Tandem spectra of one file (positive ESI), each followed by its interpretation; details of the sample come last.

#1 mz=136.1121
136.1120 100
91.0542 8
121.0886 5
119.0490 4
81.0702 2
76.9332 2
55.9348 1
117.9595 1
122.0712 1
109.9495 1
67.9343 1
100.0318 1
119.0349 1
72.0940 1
Ion formula C9H14N+; adduct and structure open. RT 1.0 min.
Fragment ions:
  m/z 136.1120 C9H14N+ (precursor)
  m/z 121.0886 C8H11N+•
  m/z 91.0542 C7H7+
  m/z 81.0702 C6H9+

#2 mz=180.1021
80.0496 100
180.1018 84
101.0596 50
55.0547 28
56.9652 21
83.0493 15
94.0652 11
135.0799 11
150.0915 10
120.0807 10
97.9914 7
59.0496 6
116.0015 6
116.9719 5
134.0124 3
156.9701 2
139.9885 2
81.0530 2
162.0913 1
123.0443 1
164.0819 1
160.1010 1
Ion formula C10H14NO2+; adduct and structure open. RT 2.4 min.
Fragment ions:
  m/z 180.1018 C10H14NO2+ (precursor)
  m/z 150.0915 C9H12NO+
  m/z 135.0799 C9H11O+
  m/z 120.0807 C8H10N+
  m/z 101.0596 C5H9O2+
  m/z 94.0652 C6H8N+
  m/z 83.0493 C5H7O+
  m/z 80.0496 C5H6N+
  m/z 59.0496 C3H7O+
  m/z 55.0547 C4H7+
Candidates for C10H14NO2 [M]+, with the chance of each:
  0.29 carboxybutylpyridinium, O=C(O)CCCC[n+]1ccccc1
  0.71 not listed

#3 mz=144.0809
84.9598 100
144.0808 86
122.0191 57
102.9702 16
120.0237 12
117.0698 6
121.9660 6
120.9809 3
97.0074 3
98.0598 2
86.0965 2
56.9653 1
No confident match or formula. RT 2.1 min.

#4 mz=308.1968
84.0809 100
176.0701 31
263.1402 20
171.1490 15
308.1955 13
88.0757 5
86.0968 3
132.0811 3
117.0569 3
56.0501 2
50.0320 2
Ion formula C16H26N3O3+; adduct and structure open. RT 2.1 min.
Fragment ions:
  m/z 308.1955 C16H26N3O3+ (precursor)
  m/z 176.0701 C10H10NO2+
  m/z 171.1490 C9H19N2O+
  m/z 88.0757 C4H10NO+
  m/z 84.0809 C5H10N+

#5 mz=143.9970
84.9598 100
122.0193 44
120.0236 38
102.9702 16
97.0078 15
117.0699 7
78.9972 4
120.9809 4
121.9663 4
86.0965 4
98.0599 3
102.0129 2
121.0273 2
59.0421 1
No annotation. RT 2.3 min.

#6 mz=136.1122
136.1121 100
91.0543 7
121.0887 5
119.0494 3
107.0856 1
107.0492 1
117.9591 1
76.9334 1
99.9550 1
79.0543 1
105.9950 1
Ion formula C9H14N+; adduct and structure open. RT 2.1 min.
Fragment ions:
  m/z 136.1121 C9H14N+ (precursor)
  m/z 121.0887 C8H11N+•
  m/z 107.0856 C8H11+
  m/z 91.0543 C7H7+
  m/z 79.0543 C6H7+

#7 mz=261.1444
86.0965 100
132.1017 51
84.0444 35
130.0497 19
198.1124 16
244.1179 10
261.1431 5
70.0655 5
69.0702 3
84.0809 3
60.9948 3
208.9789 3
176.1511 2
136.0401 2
Level 2: gamma-Glutamylleucine | C11H20N2O5 | [M+H]+ | CC(C)CC(NC(=O)CCC(N)C(=O)O)C(=O)O Stereochemistry is not determined. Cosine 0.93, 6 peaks. RT 0.9 min.
Fragment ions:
  m/z 261.1431 C11H21N2O5+ (precursor)
  m/z 244.1179 C11H18NO5+
  m/z 198.1124 C10H16NO3+
  m/z 132.1017 C6H14NO2+
  m/z 130.0497 C5H8NO3+
  m/z 86.0965 C5H12N+
  m/z 84.0444 C4H6NO+

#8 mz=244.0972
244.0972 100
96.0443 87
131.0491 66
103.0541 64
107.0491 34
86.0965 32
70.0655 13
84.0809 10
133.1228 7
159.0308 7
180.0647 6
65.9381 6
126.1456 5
Ion formula C14H14NO3+; adduct and structure open. RT 2.2 min.
Fragment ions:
  m/z 244.0972 C14H14NO3+ (precursor)
  m/z 180.0647 C9H10NO3+
  m/z 131.0491 C9H7O+
  m/z 107.0491 C7H7O+
  m/z 103.0541 C8H7+
  m/z 96.0443 C5H6NO+
  m/z 70.0655 C4H8N+
Candidates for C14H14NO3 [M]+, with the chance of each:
  0.30 2-(3-hydroxypyridin-1-ium-1-yl)-3-phenylpropanoate, O=C(O)C(Cc1ccccc1)[n+]1cccc(O)c1
  0.70 not listed

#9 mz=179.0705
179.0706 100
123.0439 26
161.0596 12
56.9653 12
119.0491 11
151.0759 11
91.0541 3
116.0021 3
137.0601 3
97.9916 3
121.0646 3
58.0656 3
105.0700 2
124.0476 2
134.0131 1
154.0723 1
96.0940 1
Ion C10H11O3+, likely [M+H]+ of C10H10O3; structure open. RT 2.2 min.
Fragment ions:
  m/z 179.0706 C10H11O3+ (precursor)
  m/z 161.0596 C10H9O2+
  m/z 151.0759 C9H11O2+
  m/z 137.0601 C8H9O2+
  m/z 123.0439 C7H7O2+
  m/z 121.0646 C8H9O+
  m/z 119.0491 C8H7O+
  m/z 105.0700 C8H9+
  m/z 91.0541 C7H7+
Candidates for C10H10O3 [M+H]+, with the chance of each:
  0.17 5,6-dihydroxy-2-methyl-2,3-dihydroinden-1-one, CC1Cc2cc(O)c(O)cc2C1=O
  0.04 3-(3,4-dihydroxyphenyl)-2-methylprop-2-enal, CC(C=O)=Cc1ccc(O)c(O)c1
  0.03 6,7-dihydroxy-3,4-dihydro-2H-naphthalen-1-one, O=C1CCCc2cc(O)c(O)cc21
  0.76 not listed

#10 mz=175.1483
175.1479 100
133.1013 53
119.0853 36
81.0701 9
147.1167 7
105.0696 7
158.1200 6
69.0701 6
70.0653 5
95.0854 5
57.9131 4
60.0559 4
Precursor ion composition C13H19+; no structure assigned. RT 1.1 min.
Fragment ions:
  m/z 175.1479 C13H19+ (precursor)
  m/z 147.1167 C11H15+
  m/z 133.1013 C10H13+
  m/z 119.0853 C9H11+
  m/z 105.0696 C8H9+
  m/z 95.0854 C7H11+
  m/z 81.0701 C6H9+
  m/z 69.0701 C5H9+

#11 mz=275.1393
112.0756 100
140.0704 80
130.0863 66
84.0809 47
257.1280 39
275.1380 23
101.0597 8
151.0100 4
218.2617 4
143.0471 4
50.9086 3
Ion C15H19N2O3+, likely [M+H]+ of C15H18N2O3; structure open. RT 2.5 min.
Fragment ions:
  m/z 275.1380 C15H19N2O3+ (precursor)
  m/z 257.1280 C15H17N2O2+
  m/z 140.0704 C7H10NO2+
  m/z 130.0863 C6H12NO2+
  m/z 112.0756 C6H10NO+
  m/z 101.0597 C5H9O2+
  m/z 84.0809 C5H10N+
Candidates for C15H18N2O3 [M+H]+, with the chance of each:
  0.10 O=C(O)CCCCNCC(=O)c1c[nH]c2ccccc12 (in silico)
  0.90 not listed

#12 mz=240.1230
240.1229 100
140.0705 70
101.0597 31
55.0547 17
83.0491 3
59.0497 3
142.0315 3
Ion formula C12H18NO4+; adduct and structure open. RT 1.2 min.
Fragment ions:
  m/z 240.1229 C12H18NO4+ (precursor)
  m/z 140.0705 C7H10NO2+
  m/z 101.0597 C5H9O2+
  m/z 83.0491 C5H7O+
  m/z 55.0547 C4H7+

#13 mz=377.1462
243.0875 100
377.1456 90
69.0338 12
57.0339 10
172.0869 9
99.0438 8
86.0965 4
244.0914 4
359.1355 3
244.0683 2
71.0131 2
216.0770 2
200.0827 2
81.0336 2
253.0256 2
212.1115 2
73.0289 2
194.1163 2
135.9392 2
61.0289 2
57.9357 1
Riboflavin, C17H20N4O6, [M+H]+, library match (level 2). SMILES c1(C)cc2c(cc1C)nc1c(O)nc(=O)nc-1n2CC(O)C(O)C(O)CO. (Organoheterocyclic compounds > Pteridines and derivatives). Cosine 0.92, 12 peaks. RT 2.5 min.
Fragment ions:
  m/z 377.1456 C17H21N4O6+ (precursor)
  m/z 359.1355 C17H19N4O5+
  m/z 243.0875 C12H11N4O2+
  m/z 216.0770 C11H10N3O2+
  m/z 200.0827 C11H10N3O+
  m/z 172.0869 C10H10N3+
  m/z 99.0438 C5H7O2+
  m/z 81.0336 C5H5O+
  m/z 73.0289 C3H5O2+
  m/z 71.0131 C3H3O2+
  m/z 69.0338 C4H5O+
  m/z 61.0289 C2H5O2+
  m/z 57.0339 C3H5O+

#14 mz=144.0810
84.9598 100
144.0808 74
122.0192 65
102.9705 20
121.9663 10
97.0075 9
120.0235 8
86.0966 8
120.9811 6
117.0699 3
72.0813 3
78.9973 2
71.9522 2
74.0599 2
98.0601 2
No annotation. RT 2.2 min.

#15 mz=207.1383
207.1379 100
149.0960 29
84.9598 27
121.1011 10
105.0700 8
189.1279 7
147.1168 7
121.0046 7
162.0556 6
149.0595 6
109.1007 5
Ion formula C13H19O2+; adduct and structure open. RT 2.3 min.
Fragment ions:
  m/z 207.1379 C13H19O2+ (precursor)
  m/z 189.1279 C13H17O+
  m/z 149.0960 C10H13O+
  m/z 149.0595 C9H9O2+
  m/z 147.1168 C11H15+
  m/z 121.1011 C9H13+
  m/z 109.1007 C8H13+
  m/z 105.0700 C8H9+
Candidates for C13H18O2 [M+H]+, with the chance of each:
  0.22 4-Oxo-b-ionone, CC(=O)C=CC1=C(C)C(=O)CCC1(C)C
  0.04 Nectriatone B, CC(=O)C=CC1(C)C(C)C=CC(=O)C1C
  0.74 not listed

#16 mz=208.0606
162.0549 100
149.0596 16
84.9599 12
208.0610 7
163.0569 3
Ion C10H10NO4+, likely [M+H]+ of C10H9NO4; structure open. RT 1.8 min.
Fragment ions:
  m/z 208.0610 C10H10NO4+ (precursor)
  m/z 162.0549 C9H8NO2+
  m/z 149.0596 C9H9O2+

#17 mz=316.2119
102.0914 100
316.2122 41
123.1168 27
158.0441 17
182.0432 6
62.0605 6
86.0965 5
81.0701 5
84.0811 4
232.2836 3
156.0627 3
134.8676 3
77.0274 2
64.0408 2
Ion C16H30NO5+, likely [M+H]+ of C16H29NO5; structure open. Class: Fatty Acyls. RT 2.1 min.
Fragment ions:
  m/z 316.2122 C16H30NO5+ (precursor)
  m/z 158.0441 C6H8NO4+
  m/z 123.1168 C9H15+
  m/z 102.0914 C5H12NO+
  m/z 86.0965 C5H12N+
  m/z 81.0701 C6H9+
  m/z 62.0605 C2H8NO+
Candidates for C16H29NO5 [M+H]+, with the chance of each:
  0.10 COC(=O)CCC(=O)OCCN1C(C)(C)CC(O)CC1(C)C
  0.04 CC1(C)CC(OC(=O)CCCC(=O)O)CC(C)(C)N1CCO (in silico)
  0.04 COC(=O)CCC(=O)OC1CC(C)(C)N(CCO)C(C)(C)C1 (in silico)
  0.82 not listed

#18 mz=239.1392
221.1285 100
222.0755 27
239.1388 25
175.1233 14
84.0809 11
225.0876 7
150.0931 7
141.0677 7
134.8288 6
Ion C12H19N2O3+, likely [M+H]+ of C12H18N2O3; structure open. RT 2.3 min.
Fragment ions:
  m/z 239.1388 C12H19N2O3+ (precursor)
  m/z 221.1285 C12H17N2O2+
  m/z 175.1233 C11H15N2+
  m/z 84.0809 C5H10N+

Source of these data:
Species: Rattus
MS platform: Q Exactive
Preparation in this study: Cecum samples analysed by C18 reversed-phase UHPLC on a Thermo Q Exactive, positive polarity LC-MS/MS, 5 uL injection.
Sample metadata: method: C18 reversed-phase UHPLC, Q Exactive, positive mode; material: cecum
Data set: SEED - Rat Cecum
MassIVE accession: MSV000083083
